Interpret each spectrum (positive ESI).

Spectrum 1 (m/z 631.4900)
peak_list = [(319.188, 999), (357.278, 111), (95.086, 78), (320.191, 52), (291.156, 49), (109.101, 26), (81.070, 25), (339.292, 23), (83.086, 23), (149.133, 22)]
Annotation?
Not annotated. tR 7.5 min.

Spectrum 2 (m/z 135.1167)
peak_list = [(107.086, 999, "C8H11+"), (135.117, 942), (93.070, 647, "C7H9+"), (79.054, 594, "C6H7+"), (93.045, 581), (88.039, 474), (94.053, 473), (91.054, 285, "C7H7+"), (107.049, 230), (106.065, 190)]
Best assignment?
The ion is C10H15+. tR 8.6 min.

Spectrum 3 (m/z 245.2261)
peak_list = [(135.117, 999), (149.132, 999, "C11H17+"), (245.226, 468, "C18H29+ (precursor)"), (95.085, 456, "C7H11+"), (121.101, 438), (81.070, 350, "C6H9+"), (163.148, 305, "C12H19+"), (109.101, 303, "C8H13+"), (189.164, 214, "C14H21+"), (107.085, 202, "C8H11+")]
Identity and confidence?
The ion is C18H29+. tR 7.4 min.

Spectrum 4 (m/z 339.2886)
peak_list = [(69.070, 999, "C5H9+"), (83.086, 991, "C6H11+"), (97.101, 878, "C7H13+"), (95.086, 797, "C7H11+"), (339.290, 789, "C21H39O3+ (precursor)"), (121.101, 741), (81.070, 642, "C6H9+"), (135.117, 569), (57.070, 550, "C4H9+"), (109.101, 529, "C8H13+")]
Identity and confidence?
C21H39O3+; most likely C21H40O4 as [M+H-H2O]+. No structure assigned. tR 8.6 min.

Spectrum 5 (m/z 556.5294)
peak_list = [(538.519, 999, "C34H68NO3+"), (284.294, 624, "C18H38NO+"), (266.284, 421, "C18H36N+"), (60.045, 329, "C2H6NO+"), (95.086, 253, "C7H11+"), (520.509, 245, "C34H66NO2+"), (81.070, 229, "C6H9+"), (83.086, 184, "C6H11+"), (97.101, 144, "C7H13+"), (254.248, 141, "C16H32NO+")]
What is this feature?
C34H70NO4+; most likely C34H69NO4 as [M+H]+. No structure assigned. tR 7.3 min.

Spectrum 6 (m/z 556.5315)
peak_list = [(538.520, 999, "C34H68NO3+"), (266.284, 491, "C18H36N+"), (284.294, 463, "C18H38NO+"), (60.045, 323, "C2H6NO+"), (87.044, 316, "C4H7O2+"), (95.086, 244, "C7H11+"), (81.070, 205, "C6H9+"), (272.258, 161, "C16H34NO2+"), (69.070, 147, "C5H9+"), (97.101, 146, "C7H13+")]
Which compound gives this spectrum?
C34H70NO4+; most likely C34H69NO4 as [M+H]+. No structure assigned. tR 7.7 min.

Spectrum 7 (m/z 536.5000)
peak_list = [(264.268, 999, "C18H34N+"), (252.268, 231, "C17H34N+"), (282.279, 116, "C18H36NO+"), (95.086, 81, "C7H11+"), (262.252, 69, "C18H32N+"), (81.070, 66, "C6H9+"), (121.101, 65), (518.493, 57, "C34H64NO2+"), (119.086, 52, "C9H11+"), (93.070, 49, "C7H9+")]
Identity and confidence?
Level 3: Cer 18:1;O2/16:1 | C34H65NO3 | [M+H]+. Double-bond positions are not determined. tR 7.3 min.

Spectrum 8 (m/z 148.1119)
peak_list = [(105.070, 999, "C8H9+"), (148.112, 152, "C10H14N+ (precursor)"), (123.964, 128), (124.015, 59), (88.953, 35), (106.073, 34), (64.928, 31), (84.045, 27), (130.086, 20)]
Which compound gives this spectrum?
The ion is C10H14N+. tR 7.9 min.

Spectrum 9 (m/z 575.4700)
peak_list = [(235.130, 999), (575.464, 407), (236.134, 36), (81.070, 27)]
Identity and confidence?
Not annotated. tR 7.5 min.

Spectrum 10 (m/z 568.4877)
peak_list = [(76.040, 999, "C2H6NO2+"), (326.269, 594, "C19H36NO3+"), (550.519, 256), (95.086, 250, "C7H11+"), (81.070, 221, "C6H9+"), (97.101, 184, "C7H13+"), (83.086, 175, "C6H11+"), (344.280, 171, "C19H38NO4+"), (69.070, 168, "C5H9+"), (109.101, 131, "C8H13+")]
What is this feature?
C34H66NO5+; most likely C34H65NO5 as [M+H]+. No structure assigned. tR 7.3 min.
Ranked candidates for C34H65NO5 [M+H]+: CC(C)CCCCCCCCCCCC(=O)OC(CCCCCCCCCCCC(C)C)CC(=O)NCC(=O)O 0.48; none of these 0.52

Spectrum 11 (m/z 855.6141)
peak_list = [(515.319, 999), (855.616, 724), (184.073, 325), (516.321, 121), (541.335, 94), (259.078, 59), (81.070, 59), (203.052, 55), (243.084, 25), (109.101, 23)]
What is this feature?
Unknown. tR 7.4 min.

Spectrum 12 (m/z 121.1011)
peak_list = [(93.070, 999, "C7H9+"), (121.101, 706), (79.055, 406, "C6H7+"), (105.070, 298, "C8H9+"), (91.054, 292, "C7H7+"), (103.054, 233), (116.966, 139), (67.055, 124, "C5H7+"), (95.049, 99), (56.965, 75)]
What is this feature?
The ion is C9H13+. tR 8.9 min.

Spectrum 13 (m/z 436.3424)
peak_list = [(149.024, 999, "C8H5O3+"), (71.086, 142, "C5H11+"), (57.070, 105, "C4H9+"), (337.179, 89), (248.901, 88), (167.034, 79, "C8H7O4+"), (203.026, 66), (121.977, 65)]
What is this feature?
C26H46NO4+; most likely C26H42O4 as [M+NH4]+. No structure assigned. tR 8.0 min.
Ranked candidates for C26H42O4 [M+NH4]+: Dinonyl phthalate, CCCCCCCCCOC(=O)c1ccccc1C(=O)OCCCCCCCCC 0.11; Octyl decyl phthalate, CCCCCCCCCCOC(=O)c1ccccc1C(=O)OCCCCCCCC 0.05; 1-O-heptyl 2-O-undecyl benzene-1,2-dicarboxylate, CCCCCCCCCCCOC(=O)c1ccccc1C(=O)OCCCCCCC 0.04; bis(2-ethylheptyl) benzene-1,2-dicarboxylate, CCCCCC(CC)COC(=O)c1ccccc1C(=O)OCC(CC)CCCCC 0.03; none of these 0.77

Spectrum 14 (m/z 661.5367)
peak_list = [(661.538, 999, "C39H74NaO6+ (precursor)"), (323.255, 205, "C18H36NaO3+"), (339.290, 82), (379.282, 61), (81.070, 33, "C6H9+"), (95.086, 31, "C7H11+"), (69.070, 31, "C5H9+"), (83.086, 31, "C6H11+"), (97.101, 22, "C7H13+"), (109.101, 22, "C8H13+")]
Annotation?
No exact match. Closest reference: DG 36:2 ([M+Na]+ 643.5272), shifted by +18.0106 (+H2O). That gives C39H74NaO6+. Treat the relationship as a lead only. tR 7.5 min.

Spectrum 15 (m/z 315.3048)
peak_list = [(95.086, 999, "C7H11+"), (109.101, 834, "C8H13+"), (81.070, 672, "C6H9+"), (135.117, 568), (149.133, 525, "C11H17+"), (121.101, 406), (123.117, 385, "C9H15+"), (315.304, 370, "C23H39+ (precursor)"), (163.148, 350, "C12H19+"), (67.055, 211, "C5H7+")]
Annotation?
The ion is C23H39+. tR 7.4 min.

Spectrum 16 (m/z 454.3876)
peak_list = [(85.029, 999, "C4H5O2+"), (454.387, 502, "C27H52NO4+ (precursor)"), (60.081, 113, "C3H10N+"), (313.273, 92, "C19H37O3+"), (83.086, 38), (438.339, 34), (144.102, 31), (57.070, 31), (95.086, 29), (100.112, 27)]
Best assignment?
Level 3: CAR 20:1 | C27H51NO4 | [M+H]+. The chain is known only by its carbons and double bonds. tR 7.7 min.

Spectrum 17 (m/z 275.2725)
peak_list = [(95.086, 999, "C7H11+"), (109.101, 893, "C8H13+"), (81.070, 708, "C6H9+"), (123.117, 539, "C9H15+"), (135.117, 474), (149.133, 470, "C11H17+"), (275.273, 406, "C20H35+ (precursor)"), (163.148, 332, "C12H19+"), (121.101, 329), (83.086, 267, "C6H11+")]
What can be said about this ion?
The ion is C20H35+. tR 7.4 min.
Ranked candidates for C20H36O [M+H-H2O]+: icosa-9,11,14-trien-8-ol, CCCCCC=CCC=CC=CC(O)CCCCCCC 0.06; 6R,7S-Epoxy-3Z,9Z-eicosadiene, CCC=CCC1OC1CC=CCCCCCCCCCC 0.04; none of these 0.90

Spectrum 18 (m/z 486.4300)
peak_list = [(486.431, 999, "C32H56NO2+ (precursor)"), (100.076, 118, "C5H10NO+"), (468.419, 63, "C32H54NO+"), (469.405, 63, "C32H53O2+"), (386.381, 34, "C27H48N+"), (174.129, 28, "C12H16N+"), (81.070, 27, "C6H9+"), (95.086, 27, "C7H11+"), (231.178, 24), (69.070, 22, "C5H9+")]
Which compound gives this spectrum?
The ion is C32H56NO2+. tR 7.6 min.

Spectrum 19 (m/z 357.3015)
peak_list = [(121.101, 999), (135.117, 932), (95.086, 931, "C7H11+"), (265.252, 783, "C18H33O+"), (81.070, 773, "C6H9+"), (247.242, 758, "C18H31+"), (339.290, 676, "C21H39O3+"), (83.086, 671, "C6H11+"), (69.070, 641, "C5H9+"), (109.101, 594, "C8H13+")]
Best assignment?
[M+H]+ of MG 18:1, C21H40O4; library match, given at the level the spectrum supports. The chain is known only by its carbons and double bonds. tR 8.9 min.

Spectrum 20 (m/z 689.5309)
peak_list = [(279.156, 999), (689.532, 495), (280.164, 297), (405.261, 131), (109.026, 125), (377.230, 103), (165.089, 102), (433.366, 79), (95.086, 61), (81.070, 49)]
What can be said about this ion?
No confident match or formula. tR 7.3 min.

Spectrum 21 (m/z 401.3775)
peak_list = [(383.367, 999, "C28H47+"), (95.086, 814, "C7H11+"), (135.117, 743), (147.117, 639, "C11H15+"), (109.101, 620, "C8H13+"), (161.133, 531, "C12H17+"), (81.070, 522, "C6H9+"), (121.101, 386), (149.132, 383, "C11H17+"), (97.101, 375, "C7H13+")]
Annotation?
C28H49O+; most likely C28H48O as [M+H]+. No structure assigned. tR 7.4 min.
Ranked candidates for C28H48O [M+H]+: CC1=C(CCC2=CCCC3(C)C2CCC3C(C)CCC(C)C(C)C)CC(O)CC1 0.04; Fungisterol, CC(C)C(C)CCC(C)C1CCC2C3=CCC4CC(O)CCC4(C)C3CCC21C 0.03; CC(C)C(C)CCC(C)C1CCC2C3=CCC4CCCC(O)C4(C)C3CCC21C 0.03; none of these 0.90

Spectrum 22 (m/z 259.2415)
peak_list = [(149.133, 999, "C11H17+"), (163.148, 778, "C12H19+"), (135.117, 763), (81.070, 621, "C6H9+"), (259.242, 574, "C19H31+ (precursor)"), (95.086, 539, "C7H11+"), (109.101, 534, "C8H13+"), (121.101, 418), (107.086, 289, "C8H11+"), (203.180, 217, "C15H23+")]
Which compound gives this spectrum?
The ion is C19H31+. tR 7.4 min.

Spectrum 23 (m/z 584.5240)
peak_list = [(524.503, 999, "C33H66NO3+"), (252.268, 705, "C17H34N+"), (270.279, 558, "C17H36NO+"), (566.510, 319, "C35H68NO4+"), (95.086, 300, "C7H11+"), (81.070, 268, "C6H9+"), (60.045, 262, "C2H6NO+"), (272.258, 244, "C16H34NO2+"), (83.086, 206, "C6H11+"), (69.070, 174, "C5H9+")]
What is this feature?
C35H70NO5+; most likely C35H69NO5 as [M+H]+. No structure assigned. tR 7.6 min.

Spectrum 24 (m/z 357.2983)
peak_list = [(121.101, 999), (95.085, 833, "C7H11+"), (135.117, 819), (81.070, 706, "C6H9+"), (265.252, 681, "C18H33O+"), (247.242, 652, "C18H31+"), (339.290, 636, "C21H39O3+"), (109.101, 562, "C8H13+"), (83.086, 557, "C6H11+"), (69.070, 547, "C5H9+")]
Best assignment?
Lipid MG 18:1 (C21H40O4, [M+H]+); chains and positions are not fixed. tR 8.5 min.

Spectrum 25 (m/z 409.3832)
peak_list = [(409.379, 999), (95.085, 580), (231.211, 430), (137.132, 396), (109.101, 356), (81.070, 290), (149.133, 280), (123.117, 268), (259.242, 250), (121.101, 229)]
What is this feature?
Unassigned. tR 7.7 min.

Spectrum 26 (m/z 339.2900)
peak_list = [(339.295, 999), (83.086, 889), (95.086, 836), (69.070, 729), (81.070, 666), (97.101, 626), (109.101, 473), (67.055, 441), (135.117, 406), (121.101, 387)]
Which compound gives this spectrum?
No confident match or formula. tR 7.5 min.

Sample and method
Organism or sample type: Homo sapiens
MS platform: Q Exactive
Preparation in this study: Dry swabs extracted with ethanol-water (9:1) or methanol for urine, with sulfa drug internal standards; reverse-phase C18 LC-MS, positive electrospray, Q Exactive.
Extract: ethanol-water (9:1)
Method: C18 positive ESI, Q Exactive
Clinical group: healthy
Material: feces
Data set: Amerindians UrbanizationGradient
Accession: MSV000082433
